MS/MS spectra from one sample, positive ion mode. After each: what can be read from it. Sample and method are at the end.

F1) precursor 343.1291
88.0394   47 C3H6NO2+
91.0543   98 C7H7+
99.0076   4 C4H3O3+
110.0601   63 C6H8NO+
116.0342   3
136.0394   17 C7H6NO2+
136.0757   61 C8H10NO+
152.0706   7 C8H10NO2+ (loss of C10H9NO3)
162.0550   100 C9H8NO2+ (loss of C9H11NO3)
163.0586   4
166.0499   16 C8H8NO3+ (loss of C10H11NO2)
179.0815   10 C9H11N2O2+ (loss of C9H8O3)
180.0655   4 C9H10NO3+ (loss of C9H9NO2)
190.0498   76 C10H8NO3+ (loss of C8H11NO2)
191.0532   3
206.0813   7 C11H12NO3+ (loss of C7H7NO2)
207.0764   7 C10H11N2O3+ (loss of C8H8O2)
208.0605   48 C10H10NO4+ (loss of C8H9NO)
225.0870   7 C10H13N2O4+ (loss of C8H6O)
234.0761   33 C12H12NO4+ (loss of C6H7NO)
325.1182   5 C18H17N2O4+ (loss of H2O)
343.1287   5 precursor
Annotation?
Likely formula C18H18N2O5 ([M+H]+, ion C18H19N2O5+). Class: Carboxylic acids and derivatives. Estimated probability 0.99. RT 3.1 min.
Structure candidates for C18H18N2O5 [M+H]+, most likely first: Nc1c(O)cccc1C(=O)CC(NC(=O)Cc1ccccc1)C(=O)O (in silico), p=0.14; something else, p=0.86

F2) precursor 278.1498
72.0811   2
133.1012   2
146.0964   17 C10H12N+ (loss of C4H8N2O3)
152.0706   4 C8H10NO2+ (loss of C6H10N2O)
163.1230   3
165.0910   3
173.1077   5 C11H13N2+ (loss of C3H7NO3)
190.1339   100 C11H16N3+ (loss of C3H4O3)
191.1375   6
232.1445   21 C13H18N3O+ (loss of CH2O2)
236.1396   9 C12H18N3O2+ (loss of C2H2O)
260.1393   3
278.1473   2 precursor
What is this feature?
Likely formula C14H19N3O3 ([M+H]+, ion C14H20N3O3+). Estimated probability 0.85. RT 3.1 min.

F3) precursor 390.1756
85.0285   3
95.0492   5 C6H7O+
95.0856   2
122.0271   2
135.1169   2
137.0597   4
141.0182   4 C6H5O4+
149.0234   6 C8H5O3+
155.0702   3
165.0911   38 C10H13O2+
166.0948   2
182.0939   12 C10H14O3+•
197.1172   100 C11H17O3+ (loss of C6H11NO6)
198.1204   6
250.1884   2
What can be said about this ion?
Likely formula C17H24O9 ([M+NH4]+, ion C17H28NO9+). Estimated probability 0.99. RT 3.2 min.

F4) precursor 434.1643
85.0285   3
95.0855   2
181.0859   100 C10H13O3+
182.0894   5
223.0967   87 C12H15O4+
223.1327   2
223.1688   6 C14H23O2+
224.0998   4
241.1070   21 C12H17O5+ (loss of C6H11NO6)
339.1078   2
Which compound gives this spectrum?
Likely formula C18H24O11 ([M+NH4]+, ion C18H28NO11+). Estimated probability 0.99. RT 3.2 min.

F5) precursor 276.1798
67.0546   8
69.0702   6 C5H9+
81.0700   10 C6H9+ (loss of C7H17NO5)
95.0855   6 C7H11+ (loss of C6H15NO5)
107.0491   6 C7H7O+ (loss of C6H19NO4)
121.0648   6 C8H9O+ (loss of C5H17NO4)
121.1011   15 C9H13+ (loss of C4H13NO5)
129.0547   14
135.1168   58 C10H15+ (loss of C3H11NO5)
145.1012   10 C11H13+ (loss of C2H13NO5)
159.1168   10 C12H15+ (loss of CH11NO5)
163.1118   32 C11H15O+ (loss of C2H11NO4)
177.1274   6 C12H17O+ (loss of CH9NO4)
181.1223   100 C11H17O2+ (loss of C2H9NO3)
182.1257   6
187.1117   17 C13H15O+ (loss of H11NO4)
199.1328   63 C11H19O3+ (loss of C2H7NO2)
205.1223   35 C13H17O2+ (loss of H9NO3)
223.1330   48 C13H19O3+ (loss of 2 H2O + NH3)
241.1434   79 C13H21O4+ (loss of H2O + NH3)
242.1468   6
259.1545   7
Identity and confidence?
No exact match. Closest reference: FA 13:1;O3 ([M+NH4]+ 278.1962), shifted by -2.0157 (-H2). Ion C13H26NO5+, neutral C13H22O5. The link is tentative. RT 3.3 min.

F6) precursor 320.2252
61.0111   16 C2H5S+
69.0702   25 C5H9+
81.0701   35 C6H9+
83.0857   24 C6H11+
93.0700   17 C7H9+
95.0856   47 C7H11+
97.1012   23 C7H13+
107.0855   23 C8H11+
109.1012   39 C8H13+
119.0855   21 C9H11+
121.1012   22 C9H13+ (loss of C7H21NO3S)
123.1169   20 C9H15+ (loss of C7H19NO3S)
133.1012   31 C10H13+ (loss of C6H21NO3S)
147.1168   18 C11H15+ (loss of C5H19NO3S)
165.1639   20 C12H21+ (loss of C4H13NO3S)
189.1638   44 C14H21+ (loss of C2H13NO3S)
207.1745   44 C14H23O+ (loss of C2H11NO2S)
257.1569   18 C14H25O2S+ (loss of C2H9NO)
267.1777   15 C16H27OS+ (loss of 2 H2O + NH3)
285.1879   100 C16H29O2S+ (loss of H2O + NH3)
303.1981   34 C16H31O3S+ (loss of NH3)
320.2244   24 precursor
What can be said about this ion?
Likely formula C16H30O3S ([M+NH4]+, ion C16H34NO3S+). Estimated probability 0.95. RT 3.4 min.

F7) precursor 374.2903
60.0813   14 C3H10N+
69.0702   2
81.0701   4 C6H9+
83.0857   3
85.0285   100 C4H5O2+
86.0318   2
95.0855   4 C7H11+
97.1012   4 C7H13+
107.0856   3
111.1169   2
121.1012   4
135.1167   2
144.1019   3
177.1638   6 C13H21+ (loss of C7H19NO5)
195.1743   8 C13H23O+ (loss of C7H17NO4)
297.2055   16 C17H29O4+ (loss of C3H11NO)
374.2905   67 precursor
Which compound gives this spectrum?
acylcarnitine; CAR 13:0;O; C20H39NO5; [M+H]+. RT 3.5 min.

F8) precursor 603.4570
60.0812   6 C3H10N+
71.0858   5 C5H11+
85.0285   54 C4H5O2+
144.1019   3
243.1590   16 C13H23O4+
302.2320   100 C16H32NO4+
303.2354   6
427.2457   4
Best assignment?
The ion is C32H63N2O8+. Estimated probability 0.97. RT 3.6 min.

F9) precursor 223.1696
55.0547   13 C4H7+ (loss of C10H16O2)
67.0546   50 C5H7+ (loss of C9H16O2)
79.0544   33 C6H7+ (loss of C8H16O2)
81.0701   61 C6H9+ (loss of C8H14O2)
91.0542   9 C7H7+ (loss of C7H16O2)
93.0699   53 C7H9+ (loss of C7H14O2)
95.0855   100 C7H11+ (loss of C7H12O2)
107.0855   35 C8H11+ (loss of C6H12O2)
109.1012   76 C8H13+ (loss of C6H10O2)
121.1012   56 C9H13+ (loss of C5H10O2)
123.1168   17 C9H15+ (loss of C5H8O2)
131.0855   23
135.0805   10 C9H11O+ (loss of C5H12O)
135.1168   9 C10H15+ (loss of C4H8O2)
145.1012   11 C11H13+ (loss of C3H10O2)
149.0962   25 C10H13O+ (loss of C4H10O)
163.1118   9 C11H15O+ (loss of C3H8O)
163.1482   28 C12H19+ (loss of C2H4O2)
177.1638   8
187.1482   23 C14H19+ (loss of 2 H2O)
205.1588   19 C14H21O+ (loss of H2O)
223.1694   40 precursor
What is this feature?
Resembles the [M+H]+ spectrum of FA 20:3 (m/z 307.2632); the precursor differs by -C6H12. Ion C14H23O2+, neutral C14H22O2. Most simply C6H12 fewer (shorter chain), position undetermined. The link is tentative. RT 3.6 min.

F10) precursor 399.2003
67.0546   58 C5H7+
69.0702   44
81.0701   100 C6H9+
85.0286   90
93.0700   66 C7H9+
95.0856   67 C7H11+
105.0700   49 C8H9+
107.0856   62 C8H11+
109.1012   42 C8H13+
119.0855   73 C9H11+
121.1011   56 C9H13+
131.0854   64 C10H11+
133.1011   62 C10H13+
135.0805   50 C9H11O+
143.0856   41 C11H11+
145.1011   59 C11H13+
157.1013   59 C12H13+
173.0962   41 C12H13O+
175.1117   47 C12H15O+
221.1168   41
345.1701   43 C20H25O5+ (loss of 3 H2O)
363.1804   62 C20H27O6+ (loss of 2 H2O)
Which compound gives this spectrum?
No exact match. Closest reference: Verrucarol, CC1=CC2OC3CC(O)C(C)(C2(CO)CC1)C31CO1 ([M+H]+ 267.1591), shifted by +132.0423 (+C5H8O4). Formula C20H30O8, [M+H]+. Treat the relationship as a lead only. RT 3.6 min.

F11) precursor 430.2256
69.0702   9 C5H9+
79.0544   8 C6H7+
81.0701   11 C6H9+
86.0602   17 C4H8NO+
93.0699   17 C7H9+
95.0856   10 C7H11+
105.0699   8 C8H9+
107.0856   17 C8H11+
119.0856   13 C9H11+
121.1012   16 C9H13+
122.0270   22 C3H8NO2S+
130.0500   14 C5H8NO3+
133.1012   15 C10H13+
135.1168   22 C10H15+
147.1169   21 C11H15+
149.1326   9 C11H17+
164.0376   17 C5H10NO3S+
189.1638   8 C14H21+
213.1639   8 C16H21+
231.1746   9 C16H23O+ (loss of C5H13NO5S)
249.1849   100 C16H25O2+ (loss of C5H11NO4S)
250.1884   9
Identity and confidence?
Likely formula C21H35NO6S ([M+H]+, ion C21H36NO6S+). Estimated probability 0.97. RT 3.7 min.

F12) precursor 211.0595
81.0701   2
95.0857   2
135.0441   15 C8H7O2+ (loss of C2H4O3)
136.0474   2
147.0441   9 C9H7O2+ (loss of CH2O2 + H2O)
149.0599   4
151.1119   3
165.0548   100 C9H9O3+ (loss of CH2O2)
166.0582   3
193.0496   13 C10H9O4+ (loss of H2O)
211.0602   9 precursor
Best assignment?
Likely formula C10H10O5 ([M+H]+, ion C10H11O5+). Estimated probability 0.86. RT 3.7 min.

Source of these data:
Organism: Homo sapiens
Mass spectrometer: Q Exactive
Preparation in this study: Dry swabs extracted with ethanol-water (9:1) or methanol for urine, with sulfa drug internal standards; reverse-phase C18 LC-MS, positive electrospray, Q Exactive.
Material: urine
Extract: methanol
Method: C18 positive ESI, Q Exactive
Clinical group: healthy
Data set: Amerindians UrbanizationGradient
MassIVE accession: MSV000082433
